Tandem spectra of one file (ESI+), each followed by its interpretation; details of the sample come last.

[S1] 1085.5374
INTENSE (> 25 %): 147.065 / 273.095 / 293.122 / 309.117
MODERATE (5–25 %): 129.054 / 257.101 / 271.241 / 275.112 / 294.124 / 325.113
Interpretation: Level 3: C50H84O25 | [M+H]+ | Capsianoside ii or isomer | OC1C(CO)OC(OC2C(OC(C)(C=C)CCC=C(C)CCC=C(C)CCC=C(C)COC3OC(C)C(O)C(OC4OC(COC5OC(C)C(O)C(O)C5O)C(O)C(O)C4O)C3O)OC(CO)C(O)C2O)C(O)C1O. RT = 277 s.
Peak assignments: 325.113 = C12H21O10+ | 309.117 = C12H21O9+ | 293.122 = C12H21O8+ | 275.112 = C12H19O7+ | 273.095 = C12H17O7+ | 271.241 = C20H31+ | 257.101 = C12H17O6+ | 147.065 = C6H11O4+ | 129.054 = C6H9O3+

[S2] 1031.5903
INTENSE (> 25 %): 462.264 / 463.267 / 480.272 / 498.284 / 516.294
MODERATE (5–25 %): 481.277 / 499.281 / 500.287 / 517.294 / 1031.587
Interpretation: Composition C52H91N2O14S2+; not identified further. Likely class: Steroids and steroid derivatives. RT = 280 s.
Ranked candidates for C26H45NO7S [2M+H]+: 0.30 taurohyocholic acid, CC(CCC(=O)NCCS(=O)(=O)O)C1CCC2C3C(O)C(O)C4CC(O)CCC4(C)C3CCC12C | 0.10 Taurocholic acid, CC(CCC(=O)NCCS(=O)(=O)O)C1CCC2C3C(O)CC4CC(O)CCC4(C)C3CC(O)C12C | 0.60 not listed

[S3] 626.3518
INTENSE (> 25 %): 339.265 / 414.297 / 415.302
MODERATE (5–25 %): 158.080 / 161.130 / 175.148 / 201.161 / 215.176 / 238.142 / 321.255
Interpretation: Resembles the [M+H]+ spectrum of 23-carboxy-7-hydroxy-24-norcholan-3-yl b-D-glucopyranosiduronic acid (CC(CCC(=O)O)C1CCC2C3C(O)CC4CC(OC5OC(C(=O)O)C(O)C(O)C5O)CCC4(C)C3CCC12C, m/z 569.3320); the precursor differs by +C2H3NO. (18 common, 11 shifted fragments) Likely C32H51NO11, observed as [M+H]+. The formula is firmer than the structure. RT = 280 s.
Peak assignments: 414.297 = C26H40NO3+ | 339.265 = C24H35O+ | 321.255 = C24H33+ | 238.142 = C13H20NO3+ | 175.148 = C13H19+ | 161.130 = C12H17+

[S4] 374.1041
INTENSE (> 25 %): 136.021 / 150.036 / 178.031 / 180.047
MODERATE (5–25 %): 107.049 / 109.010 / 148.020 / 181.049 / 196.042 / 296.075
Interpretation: Ion C19H20NO5S+, likely [M+H]+ of C19H19NO5S; structure open. RT = 282 s.
Ranked candidates for C19H19NO5S [M+H]+: 0.17 CC(=O)OC1C(=O)N(CCO)c2ccccc2SC1c1ccc(O)cc1 (in silico) | 0.83 not listed
Peak assignments: 196.042 = C9H10NO2S+ | 180.047 = C9H10NOS+ | 178.031 = C9H8NOS+ | 150.036 = C8H8NS+ | 148.020 = C8H6NS+ | 136.021 = C7H6NS+ | 109.010 = C6H5S+ | 107.049 = C7H7O+

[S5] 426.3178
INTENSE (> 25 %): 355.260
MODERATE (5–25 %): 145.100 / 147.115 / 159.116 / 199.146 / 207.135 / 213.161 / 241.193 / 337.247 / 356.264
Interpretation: Level 3: C24H40O5 | [M+NH4]+ | cholic acid or isomer | C12(C)CCC(O)CC1CC(O)C1C2CC(O)C2(C)C(C(C)CCC(=O)O)CCC12. RT = 289 s.
Peak assignments: 355.260 = C24H35O2+ | 213.161 = C16H21+ | 199.146 = C15H19+ | 159.116 = C12H15+ | 147.115 = C11H15+ | 145.100 = C11H13+

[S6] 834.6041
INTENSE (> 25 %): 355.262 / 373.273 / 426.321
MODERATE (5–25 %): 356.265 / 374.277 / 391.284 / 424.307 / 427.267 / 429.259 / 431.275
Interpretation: Composition C48H84NO10+; not identified further. Likely class: Steroids and steroid derivatives. RT = 290 s.
Peak assignments: 431.275 = C26H39O5+ | 427.267 = C23H39O7+ | 426.321 = C24H44NO5+ | 424.307 = C24H42NO5+ | 391.284 = C24H39O4+ | 373.273 = C24H37O3+ | 355.262 = C24H35O2+

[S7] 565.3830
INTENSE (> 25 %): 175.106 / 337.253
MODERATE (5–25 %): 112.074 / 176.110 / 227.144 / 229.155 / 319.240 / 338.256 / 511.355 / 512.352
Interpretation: Tentative composition C31H53N2O7+. RT = 292 s.
Ranked candidates for C31H52N2O7 [M+H]+: 0.17 CC(=O)NC(CCCNC(=O)CCC(C)C1CCC2C3C(O)CC4CC(O)CCC4(C)C3CC(O)C12C)C(=O)O | 0.05 CC(=O)NC(CCCNC(=O)CCC(C)C1CCC2C3C(O)C(O)C4CC(O)CCC4(C)C3CCC12C)C(=O)O | 0.03 CC(CCC(=O)NC(CCCCNC=O)C(=O)O)C1CCC2C3C(O)CC4CC(O)CCC4(C)C3CC(O)C12C (in silico) | 0.75 not listed
Peak assignments: 512.352 = C28H50NO7+ | 511.355 = C31H47N2O4+ | 229.155 = C11H21N2O3+ | 227.144 = C16H19O+ | 175.106 = C7H15N2O3+ | 112.074 = C6H10NO+

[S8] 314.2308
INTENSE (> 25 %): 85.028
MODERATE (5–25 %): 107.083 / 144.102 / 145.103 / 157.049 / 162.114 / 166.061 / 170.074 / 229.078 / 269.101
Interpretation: Composition C17H32NO4+; not identified further. Likely class: Fatty Acyls. RT = 292 s.
Peak assignments: 157.049 = C7H9O4+ | 144.102 = C7H14NO2+ | 85.028 = C4H5O2+

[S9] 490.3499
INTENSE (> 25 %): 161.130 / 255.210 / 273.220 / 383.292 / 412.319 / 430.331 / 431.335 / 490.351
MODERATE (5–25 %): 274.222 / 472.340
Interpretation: Ion C29H48NO5+, likely [M+H]+ of C29H47NO5; structure open. Likely class: Steroids and steroid derivatives. RT = 296 s.
Ranked candidates for C29H47NO5 [M+H]+: 0.15 CC(=O)OC1CC(CO)CNC12OC1CC3C4CCC5CC(O)CCC5(C)C4CCC3(C)C1C2C (in silico) | 0.03 CC(=O)OC1CCC2(C)C(CCC3C2CCC2(C)C3CC3OC4(NCC(CO)CC4O)C(C)C32)C1 (in silico) | 0.82 not listed
Peak assignments: 490.351 = C29H48NO5+ (precursor) | 472.340 = C29H46NO4+ | 430.331 = C27H44NO3+ | 412.319 = C27H42NO2+ | 383.292 = C26H39O2+ | 273.220 = C19H29O+ | 255.210 = C19H27+ | 161.130 = C12H17+

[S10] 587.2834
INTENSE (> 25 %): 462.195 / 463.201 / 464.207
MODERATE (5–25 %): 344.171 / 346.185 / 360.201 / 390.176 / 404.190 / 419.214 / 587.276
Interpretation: Ion C33H39N4O6+, likely [M+H]+ of C33H38N4O6; structure open. Likely class: Tetrapyrroles and derivatives. RT = 297 s.
Ranked candidates for C33H38N4O6 [M+H]+: 0.12 C=CC1=C(C)C(=O)NC1=CC1=NC(=Cc2[nH]c(CC3NC(=O)C(CC)=C3C)c(C)c2CCC(=O)O)C(CCC(=O)O)=C1C (in silico) | 0.88 not listed
Peak assignments: 463.201 = C30H27N2O3+ | 419.214 = C22H31N2O6+

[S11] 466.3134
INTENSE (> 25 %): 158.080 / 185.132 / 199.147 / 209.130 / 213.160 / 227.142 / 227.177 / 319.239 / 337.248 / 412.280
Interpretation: C26H43NO6, seen as [M+H]+. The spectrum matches glycocholic acid, CC(CCC(=O)NCC(=O)O)C1CCC2C3C(O)CC4CC(O)CCC4(C)C3CC(O)C12C (MSI level 2). (Lipids and lipid-like molecules / Steroids and steroid derivatives). RT = 297 s.
Peak assignments: 337.248 = C24H33O+ | 319.239 = C24H31+ | 227.177 = C17H23+ | 227.142 = C16H19O+ | 209.130 = C16H17+ | 199.147 = C15H19+ | 185.132 = C14H17+ | 158.080 = C7H12NO3+ (piece *C(C)CCC(=O)NCC(=O)O)

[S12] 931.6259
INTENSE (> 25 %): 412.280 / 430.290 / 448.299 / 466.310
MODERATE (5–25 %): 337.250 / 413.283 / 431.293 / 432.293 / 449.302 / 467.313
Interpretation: Composition C52H87N2O12+; not identified further. Likely class: Steroids and steroid derivatives. RT = 299 s.
Ranked candidates for C26H43NO6 [2M+H]+: 0.30 glycocholic acid, CC(CCC(=O)NCC(=O)O)C1CCC2C3C(O)CC4CC(O)CCC4(C)C3CC(O)C12C | 0.70 not listed
Peak assignments: 466.310 = C33H40NO+ | 448.299 = C33H38N+ | 337.250 = C24H33O+

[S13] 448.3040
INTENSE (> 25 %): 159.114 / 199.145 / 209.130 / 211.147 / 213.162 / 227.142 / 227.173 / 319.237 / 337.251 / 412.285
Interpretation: Composition C26H42NO5+; not identified further. Likely class: Steroids and steroid derivatives. May be an in-source fragment of S12. RT = 299 s.
Peak assignments: 412.285 = C26H38NO3+ | 337.251 = C24H33O+ | 227.142 = C16H19O+ | 213.162 = C16H21+ | 211.147 = C16H19+ | 209.130 = C16H17+

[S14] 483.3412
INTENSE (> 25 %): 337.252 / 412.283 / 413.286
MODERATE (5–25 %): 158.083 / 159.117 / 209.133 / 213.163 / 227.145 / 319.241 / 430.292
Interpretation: Tentative: glycocholic acid (C26H43NO6, [M+NH4]+), CC(CCC(=O)NCC(=O)O)C1CCC2C3C(O)CC4CC(O)CCC4(C)C3CC(O)C12C, or a close isomer. Class: Steroids and steroid derivatives. RT = 300 s.
Peak assignments: 430.292 = C26H40NO4+ | 412.283 = C26H38NO3+ | 337.252 = C24H33O+ | 319.241 = C24H31+ | 213.163 = C16H21+ | 209.133 = C16H17+ | 159.117 = C12H15+

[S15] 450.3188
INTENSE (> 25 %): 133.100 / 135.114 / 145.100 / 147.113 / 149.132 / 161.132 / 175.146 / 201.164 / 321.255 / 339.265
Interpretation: [M+H]+ of C26H43NO5. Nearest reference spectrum glycodeoxycholic acid, CC(CCC(=O)NCC(=O)O)C1CCC2C3CCC4CC(O)CCC4(C)C3CC(O)C12C; the fit is partial, so an isomer is as likely. RT = 303 s.
Peak assignments: 339.265 = C24H35O+ | 321.255 = C24H33+ | 201.164 = C15H21+ | 175.146 = C13H19+ | 161.132 = C12H17+ | 149.132 = C11H17+ | 145.100 = C11H13+ | 133.100 = C10H13+

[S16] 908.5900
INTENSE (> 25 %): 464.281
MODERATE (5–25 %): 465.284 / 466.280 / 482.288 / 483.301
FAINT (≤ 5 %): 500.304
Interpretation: Not annotated. RT = 303 s

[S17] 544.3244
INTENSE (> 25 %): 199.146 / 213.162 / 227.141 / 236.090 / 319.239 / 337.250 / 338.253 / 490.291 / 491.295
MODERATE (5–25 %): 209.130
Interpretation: Composition C31H46NO7+; not identified further. Likely class: Steroids and steroid derivatives. RT = 304 s.
Peak assignments: 490.291 = C31H40NO4+ | 337.250 = C24H33O+ | 319.239 = C24H31+ | 236.090 = C12H14NO4+ | 227.141 = C16H19O+ | 213.162 = C16H21+ | 209.130 = C16H17+ | 199.146 = C15H19+

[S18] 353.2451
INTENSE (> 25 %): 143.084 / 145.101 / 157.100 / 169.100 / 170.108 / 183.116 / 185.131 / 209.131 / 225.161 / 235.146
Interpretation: Composition C24H33O2+; not identified further. Likely class: Steroids and steroid derivatives. RT = 307 s.
Peak assignments: 235.146 = C18H19+ | 225.161 = C17H21+ | 209.131 = C16H17+ | 185.131 = C14H17+ | 183.116 = C14H15+ | 169.100 = C13H13+ | 157.100 = C12H13+ | 145.101 = C11H13+ | 143.084 = C11H11+

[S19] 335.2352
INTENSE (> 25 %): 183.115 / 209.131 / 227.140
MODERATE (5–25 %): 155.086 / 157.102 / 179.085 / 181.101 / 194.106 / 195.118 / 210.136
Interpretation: Composition C24H31O+; not identified further. RT = 308 s.
Peak assignments: 209.131 = C16H17+ | 183.115 = C14H15+ | 181.101 = C14H13+ | 179.085 = C14H11+ | 157.102 = C12H13+ | 155.086 = C12H11+

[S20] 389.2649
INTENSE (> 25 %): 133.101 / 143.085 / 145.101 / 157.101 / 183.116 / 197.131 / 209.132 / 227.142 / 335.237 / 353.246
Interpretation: Composition C24H37O4+; not identified further. Likely class: Steroids and steroid derivatives. RT = 308 s.
Peak assignments: 353.246 = C24H33O2+ | 335.237 = C24H31O+ | 227.142 = C16H19O+ | 209.132 = C16H17+ | 197.131 = C15H17+ | 183.116 = C14H15+ | 157.101 = C12H13+ | 145.101 = C11H13+ | 143.085 = C11H11+ | 133.101 = C10H13+

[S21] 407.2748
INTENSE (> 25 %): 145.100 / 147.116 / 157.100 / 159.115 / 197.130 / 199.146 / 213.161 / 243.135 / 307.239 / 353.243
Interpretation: 3-alpha-7-beta-12-keto, CC(CCC(=O)O)C1CCC2C3C(O)CC4CC(O)CCC4(C)C3CC(=O)C12C or a close isomer (C24H38O5, [M+H]+). Likely class: Steroids and steroid derivatives. RT = 310 s.
Ranked candidates for C24H38O5 [M+H]+: 0.43 3-alpha-7-beta-12-keto, CC(CCC(=O)O)C1CCC2C3C(O)CC4CC(O)CCC4(C)C3CC(=O)C12C | 0.05 CC(CCC(=O)O)C1CC(=O)C2C3CCC4CC(O)CCC4(C)C3CC(O)C12C | 0.52 not listed
Peak assignments: 353.243 = C24H33O2+ | 307.239 = C23H31+ | 213.161 = C16H21+ | 199.146 = C15H19+ | 197.130 = C15H17+ | 159.115 = C12H15+ | 157.100 = C12H13+ | 147.116 = C11H15+ | 145.100 = C11H13+

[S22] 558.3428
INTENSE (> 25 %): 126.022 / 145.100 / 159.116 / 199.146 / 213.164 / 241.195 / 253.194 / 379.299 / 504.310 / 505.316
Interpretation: Ion C29H52NO7S+, likely [M+H]+ of C29H51NO7S; structure open. RT = 313 s.
Peak assignments: 504.310 = C29H46NO4S+ | 253.194 = C19H25+ | 241.195 = C18H25+ | 213.164 = C16H21+ | 199.146 = C15H19+ | 159.116 = C12H15+ | 145.100 = C11H13+ | 126.022 = C2H8NO3S+

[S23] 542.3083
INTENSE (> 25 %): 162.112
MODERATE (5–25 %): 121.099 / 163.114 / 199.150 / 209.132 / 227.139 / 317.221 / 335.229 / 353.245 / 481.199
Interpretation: Not annotated. RT = 313 s

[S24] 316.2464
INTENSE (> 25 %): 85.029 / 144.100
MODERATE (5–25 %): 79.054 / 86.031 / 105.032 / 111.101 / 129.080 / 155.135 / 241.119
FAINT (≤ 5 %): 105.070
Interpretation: Composition C17H34NO4+; not identified further. Likely class: Fatty Acyls. RT = 317 s.
Peak assignments: 144.100 = C7H14NO2+ | 105.070 = C8H9+ | 105.032 = C7H5O+ | 85.029 = C4H5O2+ | 79.054 = C6H7+

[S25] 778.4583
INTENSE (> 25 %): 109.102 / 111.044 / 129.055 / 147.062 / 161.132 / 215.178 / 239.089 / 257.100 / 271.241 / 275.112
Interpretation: Ion C38H68NO15+, likely [M+NH4]+ of C38H64O15; structure open. Likely class: Prenol lipids. RT = 320 s.
Peak assignments: 275.112 = C12H19O7+ | 271.241 = C20H31+ | 257.100 = C12H17O6+ | 239.089 = C12H15O5+ | 215.178 = C16H23+ | 161.132 = C12H17+ | 129.055 = C6H9O3+ | 111.044 = C6H7O2+

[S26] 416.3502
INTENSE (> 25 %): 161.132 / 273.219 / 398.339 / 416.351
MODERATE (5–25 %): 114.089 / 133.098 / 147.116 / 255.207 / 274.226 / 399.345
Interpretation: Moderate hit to Tomatidine, CC1CCC2(NC1)OC1CC3C4CCC5CC(O)CCC5(C)C4CCC3(C)C1C2C; C27H45NO2 as [M+H]+. The formula is firmer than the structure. Compound class: Lipids and lipid-like molecules > Steroids and steroid derivatives. RT = 324 s.
Peak assignments: 416.351 = C27H46NO2+ (precursor) | 398.339 = C27H44NO+ | 273.219 = C19H29O+ | 161.132 = C12H17+ | 147.116 = C11H15+ | 114.089 = C6H12NO+

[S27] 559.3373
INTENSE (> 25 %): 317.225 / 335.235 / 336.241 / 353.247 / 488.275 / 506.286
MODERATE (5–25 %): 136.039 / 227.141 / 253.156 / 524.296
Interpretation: Ion C31H47N2O7+, likely [M+NH4]+ of C31H43NO7; structure open. Likely class: Steroids and steroid derivatives. RT = 324 s.
Ranked candidates for C31H43NO7 [M+NH4]+: 0.20 CC(CCC(=O)Nc1ccc(O)c(C(=O)O)c1)C1CCC2C3C(=O)CC4CC(O)CCC4(C)C3CC(O)C12C (in silico) | 0.80 not listed
Peak assignments: 524.296 = C31H42NO6+ | 506.286 = C31H40NO5+ | 488.275 = C31H38NO4+ | 353.247 = C24H33O2+ | 335.235 = C24H31O+ | 317.225 = C24H29+ | 253.156 = C18H21O+ | 227.141 = C16H19O+ | 136.039 = C7H6NO2+

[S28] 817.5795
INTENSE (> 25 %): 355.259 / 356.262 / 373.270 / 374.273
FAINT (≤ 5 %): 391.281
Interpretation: Composition C48H81O10+; not identified further. RT = 325 s.
Peak assignments: 391.281 = C24H39O4+ | 373.270 = C24H37O3+ | 355.259 = C24H35O2+

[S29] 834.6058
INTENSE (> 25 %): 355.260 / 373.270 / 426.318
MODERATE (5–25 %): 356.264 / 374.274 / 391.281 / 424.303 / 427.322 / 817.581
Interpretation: Composition C48H84NO10+; not identified further. Likely class: Steroids and steroid derivatives. RT = 326 s.
Peak assignments: 817.581 = C48H81O10+ | 426.318 = C24H44NO5+ | 424.303 = C24H42NO5+ | 391.281 = C24H39O4+ | 373.270 = C24H37O3+ | 355.260 = C24H35O2+

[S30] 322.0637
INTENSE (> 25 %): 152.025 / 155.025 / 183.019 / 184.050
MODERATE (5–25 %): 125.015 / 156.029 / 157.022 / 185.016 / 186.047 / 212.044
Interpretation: Clopidogrel, C16H16ClNO2S, [M+H]+, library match (level 2). SMILES COC(=O)C(c1ccccc1Cl)N1CCc2sccc2C1 Isomers are not excluded. Class: Organic acids and derivatives > Carboxylic acids and derivatives. RT = 326 s.
Peak assignments: 185.016 = C12H6Cl+ | 184.050 = C9H11ClNO+ | 183.019 = C9H8ClO2+ (piece *C(C(=O)OC)c1ccccc1Cl) | 155.025 = C8H8ClO+ | 152.025 = C8H7ClN+ | 125.015 = C7H6Cl+ chlorobenzyl

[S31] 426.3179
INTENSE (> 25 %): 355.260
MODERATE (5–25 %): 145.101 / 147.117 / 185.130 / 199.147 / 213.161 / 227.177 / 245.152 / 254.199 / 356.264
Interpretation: C24H40O5, seen as [M+NH4]+. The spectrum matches cholic acid, C12CC(O)C3(C)C(C(C)CCC(=O)O)CCC3C1C(O)CC1CC(O)CCC12C (MSI level 2). (Steroids and steroid derivatives) May be an in-source fragment of S29. RT = 326 s.
Peak assignments: 355.260 = C24H35O2+ | 227.177 = C17H23+ | 213.161 = C16H21+ | 199.147 = C15H19+ | 185.130 = C14H17+ | 147.117 = C11H15+ | 145.101 = C11H13+

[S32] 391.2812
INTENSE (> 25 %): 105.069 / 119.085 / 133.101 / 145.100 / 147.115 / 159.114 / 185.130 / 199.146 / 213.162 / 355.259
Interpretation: Ion C24H39O4+, likely [M+H]+ of C24H38O4; structure open. RT = 327 s.
Ranked candidates: 0.16 CC(CCC(=O)O)C1CCC2C3CC(=O)C4CC(O)CCC4(C)C3CCC12C as [M+H]+ | 0.06 3beta,7beta-Dihydroxychol-5-en-24-oic Acid, CC(CCC(=O)O)C1CCC2C3C(O)C=C4CC(O)CCC4(C)C3CCC12C as [M+H]+ | 0.04 Muricholic acid, CC(CCC(=O)O)C1CCC2C3C(O)C(O)C4CC(O)CCC4(C)C3CCC12C as [M+H-H2O]+ | 0.04 12alpha-hydroxy-3-oxo-5beta-cholan-24-oate, CC(CCC(=O)O)C1CCC2C3CCC4CC(=O)CCC4(C)C3CC(O)C12C as [M+H]+ | 0.70 not listed
Peak assignments: 355.259 = C24H35O2+ | 213.162 = C16H21+ | 199.146 = C15H19+ | 185.130 = C14H17+ | 147.115 = C11H15+ | 145.100 = C11H13+ | 133.101 = C10H13+ | 119.085 = C9H11+ | 105.069 = C8H9+

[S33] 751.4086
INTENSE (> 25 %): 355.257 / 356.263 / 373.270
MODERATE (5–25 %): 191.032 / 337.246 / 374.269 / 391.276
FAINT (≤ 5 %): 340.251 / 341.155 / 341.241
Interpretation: No confident match or formula. RT = 329 s

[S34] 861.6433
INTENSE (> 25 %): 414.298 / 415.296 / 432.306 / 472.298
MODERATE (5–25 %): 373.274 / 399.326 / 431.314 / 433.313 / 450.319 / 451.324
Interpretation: No confident match or formula. RT = 332 s

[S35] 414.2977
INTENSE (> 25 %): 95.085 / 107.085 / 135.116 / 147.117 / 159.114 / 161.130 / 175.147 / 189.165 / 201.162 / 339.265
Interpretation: Tentative composition C26H40NO3+. Likely class: Steroids and steroid derivatives. Possibly formed in the source. Co-elutes with S34, which gives this ion as a fragment: possibly formed in the source. RT = 333 s.
Peak assignments: 339.265 = C24H35O+ | 201.162 = C15H21+ | 175.147 = C13H19+ | 161.130 = C12H17+ | 147.117 = C11H15+ | 135.116 = C10H15+ | 107.085 = C8H11+ | 95.085 = C7H11+

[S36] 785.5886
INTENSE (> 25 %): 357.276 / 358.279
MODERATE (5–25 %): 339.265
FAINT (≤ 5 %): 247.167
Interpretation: Composition C48H81O8+; not identified further. Likely class: Steroids and steroid derivatives. RT = 334 s.
Ranked candidates for C24H40O4 [2M+H]+: 0.30 Deoxycholic acid, CC(CCC(=O)O)C1CCC2C3CCC4CC(O)CCC4(C)C3CC(O)C12C | 0.13 ChenoDeoxyCholic acid, CC(CCC(=O)O)C1CCC2C3C(O)CC4CC(O)CCC4(C)C3CCC12C | 0.05 Hyodeoxycholic acid, CC(CCC(=O)O)C1CCC2C3CC(O)C4CC(O)CCC4(C)C3CCC12C | 0.04 CC(CCC(=O)O)C1CCC2C3CCC4CC(O)CCC4(C)C3C(O)CC12C | 0.03 1beta,3alpha-Dihydroxy-5beta-cholan-24-oic Acid, CC(CCC(=O)O)C1CCC2C3CCC4CC(O)CC(O)C4(C)C3CCC12C | 0.45 not listed
Peak assignments: 357.276 = C24H37O2+ | 339.265 = C24H35O+ | 247.167 = C16H23O2+

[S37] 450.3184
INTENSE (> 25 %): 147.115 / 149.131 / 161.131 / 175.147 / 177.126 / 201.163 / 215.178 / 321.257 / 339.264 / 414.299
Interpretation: Tentative: Glycoursodeoxycholic acid (C26H43NO5, [M+H]+), C(=O)(O)CNC(=O)CCC(C)C1CCC2C3C(O)CC4CC(O)CCC4(C)C3CCC12C, or a close isomer. Alternative with the same formula: glycodeoxycholic acid (CC(CCC(=O)NCC(=O)O)C1CCC2C3CCC4CC(O)CCC4(C)C3CC(O)C12C). Class: Steroids and steroid derivatives. Possibly an in-source product of S34. RT = 334 s.
Peak assignments: 414.299 = C26H40NO3+ | 339.264 = C24H35O+ | 321.257 = C24H33+ | 215.178 = C16H23+ | 201.163 = C15H21+ | 177.126 = C12H17O+ | 175.147 = C13H19+ | 161.131 = C12H17+ | 149.131 = C11H17+ | 147.115 = C11H15+

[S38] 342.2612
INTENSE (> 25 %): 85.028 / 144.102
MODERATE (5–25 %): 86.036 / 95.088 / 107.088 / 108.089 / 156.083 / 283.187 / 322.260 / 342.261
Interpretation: acylcarnitine; CAR 12:1; C19H35NO4; [M+H]+. Double-bond position and branching are not determined. RT = 337 s.
Peak assignments: 342.261 = C19H36NO4+ (precursor) | 283.187 = C16H27O4+ | 144.102 = C7H14NO2+ | 85.028 = C4H5O2+

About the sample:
Organisms in the study include: Homo sapiens, Bacteria
Instrument: Orbitrap Fusion
Preparation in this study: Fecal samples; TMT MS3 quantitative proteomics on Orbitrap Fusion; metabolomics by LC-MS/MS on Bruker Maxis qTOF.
Study: UC Severity Multiomics MSV000082094
Tags: Ulcerative Colitis, Metaproteomics, Quantitative Proteomics
